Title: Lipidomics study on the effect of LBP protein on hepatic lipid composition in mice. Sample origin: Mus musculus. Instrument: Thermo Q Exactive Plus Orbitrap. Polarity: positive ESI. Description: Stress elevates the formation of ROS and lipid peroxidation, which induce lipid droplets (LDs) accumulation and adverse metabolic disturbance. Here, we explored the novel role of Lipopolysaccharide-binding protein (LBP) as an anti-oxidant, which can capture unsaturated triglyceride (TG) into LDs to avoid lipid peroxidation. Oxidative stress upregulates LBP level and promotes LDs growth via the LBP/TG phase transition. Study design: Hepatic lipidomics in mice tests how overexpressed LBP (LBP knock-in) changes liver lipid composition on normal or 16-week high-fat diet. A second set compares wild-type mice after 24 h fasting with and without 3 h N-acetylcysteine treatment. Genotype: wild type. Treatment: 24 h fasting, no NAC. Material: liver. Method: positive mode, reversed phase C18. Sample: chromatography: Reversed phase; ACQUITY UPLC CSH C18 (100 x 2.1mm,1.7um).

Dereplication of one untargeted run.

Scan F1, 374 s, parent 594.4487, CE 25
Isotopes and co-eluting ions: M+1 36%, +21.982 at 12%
m/z 86.097 (59) [C5H12N+] | m/z 102.128 (22) | m/z 104.107 (765) [C5H14NO+] | m/z 184.073 (999) [C5H15NO4P+] | m/z 301.227 (32) | m/z 576.438 (159) [C31H63NO6P+ (loss of H2O)] | m/z 594.447 (529) [precursor]
Result: LPC 23:0, C31H64NO7P, [M+H]+; lysophosphatidylcholine by its class-specific fragments.

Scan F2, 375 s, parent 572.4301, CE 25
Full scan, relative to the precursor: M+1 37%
m/z 89.060 (101) | m/z 93.070 (117) [C7H9+] | m/z 95.086 (126) [C7H11+] | m/z 131.084 (107) | m/z 135.117 (228) [C10H15+] | m/z 184.073 (158) [C9H12O4+•] | m/z 227.164 (999) [C13H23O3+] | m/z 322.228 (102) | m/z 385.273 (370) [C25H37O3+ (loss of C10H21NO2)] | m/z 537.452 (115)
Result: The ion is C35H58NO5+. Class: Glycerolipids. (p = 0.98)

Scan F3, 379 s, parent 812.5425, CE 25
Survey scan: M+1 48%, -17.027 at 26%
m/z 81.070 (46) [C6H9+] | m/z 83.086 (21) | m/z 91.054 (24) | m/z 93.070 (21) | m/z 95.086 (52) [C7H11+] | m/z 105.070 (20) | m/z 107.085 (22) | m/z 109.102 (29) | m/z 119.086 (39) | m/z 121.101 (30) | m/z 129.054 (22) | m/z 133.101 (24) | m/z 147.116 (22) | m/z 184.073 (152) [C5H15NO4P+] | m/z 203.179 (47) [C15H23+] | m/z 269.226 (29) | m/z 337.273 (999) [C21H37O3+] | m/z 361.273 (413) [C23H37O3+]
Result: Tentative composition C44H79NO10P+.

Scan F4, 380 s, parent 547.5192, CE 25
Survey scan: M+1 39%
m/z 104.107 (23) | m/z 184.073 (21) | m/z 210.185 (999) [C13H24NO+] | m/z 227.212 (345) [C13H27N2O+] | m/z 488.282 (29) | m/z 530.493 (97) [C35H64NO2+ (loss of NH3)] | m/z 547.524 (65) [precursor]
Result: Level 4: C35H67N2O2+.

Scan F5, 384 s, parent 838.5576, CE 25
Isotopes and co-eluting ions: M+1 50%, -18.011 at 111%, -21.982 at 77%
m/z 81.071 (47) [C6H9+] | m/z 83.086 (20) | m/z 86.097 (71) [C5H12N+] | m/z 91.055 (22) | m/z 93.070 (28) | m/z 95.086 (36) | m/z 121.101 (21) | m/z 184.073 (999) [C5H15NO4P+] | m/z 301.221 (47) | m/z 337.273 (638) | m/z 338.279 (21) | m/z 387.288 (473) [C25H39O3+] | m/z 611.322 (24) | m/z 632.388 (36) | m/z 655.480 (54) | m/z 779.466 (60) | m/z 814.372 (22) | m/z 838.550 (32)
Result: Likely formula C46H80NO10P ([M+H]+, ion C46H81NO10P+). Class: Glycerophospholipids. (p = 0.91)

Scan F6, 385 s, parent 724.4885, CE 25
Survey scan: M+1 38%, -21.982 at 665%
m/z 86.097 (276) [C5H12N+] | m/z 88.112 (53) [C5H14N+] | m/z 95.086 (47) [C7H11+] | m/z 102.128 (104) [C6H16N+] | m/z 109.101 (43) [C8H13+] | m/z 146.982 (890) [C2H5NaO4P+] | m/z 179.143 (38) | m/z 184.073 (182) | m/z 301.235 (31) | m/z 424.132 (31) | m/z 465.237 (32) | m/z 519.439 (316) [C31H60NaO4+] | m/z 541.422 (999) | m/z 661.487 (36) | m/z 665.303 (44) | m/z 665.416 (638) [C35H63NaO8P+ (loss of C3H9N)] | m/z 679.271 (33) | m/z 724.488 (707) [precursor]
Result: Lipid PC 30:2 (C38H72NO8P, [M+Na]+); chains and positions are not fixed. (p = 0.96)

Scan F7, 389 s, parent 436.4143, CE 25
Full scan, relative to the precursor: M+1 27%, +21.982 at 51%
m/z 81.070 (228) [C6H9+] | m/z 83.086 (124) [C6H11+] | m/z 95.086 (240) [C7H11+] | m/z 97.101 (139) [C7H13+] | m/z 109.101 (120) [C8H13+] | m/z 111.117 (52) [C8H15+] | m/z 121.101 (86) [C9H13+] | m/z 123.117 (119) [C9H15+] | m/z 135.117 (74) [C10H15+] | m/z 149.023 (249) | m/z 167.033 (55) | m/z 301.228 (121) | m/z 351.938 (46) | m/z 373.383 (90) [C27H49+ (loss of CH5NO2)] | m/z 391.393 (110) [C27H51O+ (loss of CH3NO)] | m/z 401.377 (69) [C28H49O+ (loss of H2O + NH3)] | m/z 419.387 (999) [C28H51O2+ (loss of NH3)] | m/z 436.413 (85) [precursor]
Result: The ion is C28H54NO2+. (p = 0.99)

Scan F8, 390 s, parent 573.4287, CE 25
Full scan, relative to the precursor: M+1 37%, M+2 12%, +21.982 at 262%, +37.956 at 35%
m/z 95.086 (52) [C7H11+] | m/z 97.101 (29) | m/z 102.037 (54) [C4H8NS+] | m/z 109.102 (32) | m/z 114.037 (41) [C5H8NS+] | m/z 131.064 (50) [C5H11N2S+] | m/z 132.048 (92) [C5H10NOS+] | m/z 149.074 (624) [C5H13N2OS+] | m/z 226.848 (85) | m/z 261.127 (91) | m/z 295.298 (64) | m/z 301.236 (56) | m/z 324.325 (74) | m/z 366.336 (799) | m/z 366.387 (39) | m/z 419.430 (30) | m/z 443.366 (999) | m/z 555.418 (788) [C31H59N2O4S+ (loss of H2O)]
Result: Likely formula C31H60N2O5S ([M+H]+, ion C31H61N2O5S+). Class: Fatty Acyls. (p = 0.94).
Ranked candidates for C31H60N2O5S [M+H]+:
  CCCCCCCCCCCCCCCCCCCC(=O)SCCNC(=O)CCNC(=O)C(O)C(C)(C)CO (in silico): 21%
  other: 79%

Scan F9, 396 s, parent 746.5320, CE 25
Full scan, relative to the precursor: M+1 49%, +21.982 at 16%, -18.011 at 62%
m/z 86.097 (31) | m/z 184.073 (999) [C5H15NO4P+] | m/z 211.086 (20) | m/z 746.533 (114) [precursor]
Result: Lipid PC 32:2;O (C40H76NO9P, [M+H]+); chains and positions are not fixed. (p = 0.93)

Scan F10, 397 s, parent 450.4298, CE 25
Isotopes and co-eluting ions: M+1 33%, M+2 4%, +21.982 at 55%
m/z 81.070 (298) [C6H9+] | m/z 83.086 (150) [C6H11+] | m/z 95.086 (372) [C7H11+] | m/z 97.101 (185) [C7H13+] | m/z 109.101 (229) [C8H13+] | m/z 111.117 (115) [C8H15+] | m/z 121.101 (80) [C9H13+] | m/z 123.117 (135) [C9H15+] | m/z 135.117 (59) [C10H15+] | m/z 137.132 (79) [C10H17+] | m/z 265.216 (51) [C17H29O2+ (loss of C12H27N)] | m/z 387.398 (68) [C28H51+ (loss of CH5NO2)] | m/z 397.381 (49) | m/z 405.410 (49) [C28H53O+ (loss of CH3NO)] | m/z 415.393 (221) [C29H51O+ (loss of H2O + NH3)] | m/z 432.420 (103) [C29H54NO+ (loss of H2O)] | m/z 433.403 (999) [C29H53O2+ (loss of NH3)] | m/z 450.431 (233) [precursor]
Result: The ion is C29H56NO2+. (p = 0.99)

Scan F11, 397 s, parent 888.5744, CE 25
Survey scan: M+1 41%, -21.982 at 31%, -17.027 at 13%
m/z 79.055 (46) [C6H7+] | m/z 81.070 (107) [C6H9+] | m/z 91.054 (60) [C7H7+] | m/z 93.070 (85) [C7H9+] | m/z 95.086 (98) [C7H11+] | m/z 105.070 (55) [C8H9+] | m/z 107.086 (71) [C8H11+] | m/z 109.101 (45) [C8H13+] | m/z 119.086 (139) [C9H11+] | m/z 121.101 (57) [C9H13+] | m/z 131.085 (48) [C10H11+] | m/z 133.101 (59) [C10H13+] | m/z 385.273 (795) | m/z 387.288 (320) | m/z 389.248 (45) | m/z 389.304 (999) [C25H41O3+] | m/z 637.479 (50) | m/z 705.503 (58) [C45H70O4P+ (loss of C5H13NO6)]
Result: The ion is C50H83NO10P+. Class: Glycerophospholipids. (p = 0.97)

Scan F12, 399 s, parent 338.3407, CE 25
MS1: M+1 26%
m/z 81.070 (230) [C6H9+] | m/z 83.086 (224) [C6H11+] | m/z 95.086 (233) [C7H11+] | m/z 97.101 (284) [C7H13+] | m/z 100.076 (108) [C5H10NO+] | m/z 109.101 (145) [C8H13+] | m/z 111.081 (98) [C7H11O+] | m/z 111.117 (194) [C8H15+] | m/z 114.091 (123) [C6H12NO+] | m/z 121.101 (96) [C9H13+] | m/z 123.117 (98) [C9H15+] | m/z 125.096 (99) [C8H13O+] | m/z 135.117 (142) [C10H15+] | m/z 149.133 (119) [C11H17+ (loss of C11H27NO)] | m/z 301.221 (125) | m/z 303.304 (270) [C22H39+ (loss of H2O + NH3)] | m/z 321.313 (282) | m/z 338.340 (999) [precursor]
Result: C22H43NO, [M+H]+, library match (level 2). SMILES NCCCCCCCCCCCCCCCC(=O)C1CCCCC1 Could also be FA 22:1 amide.
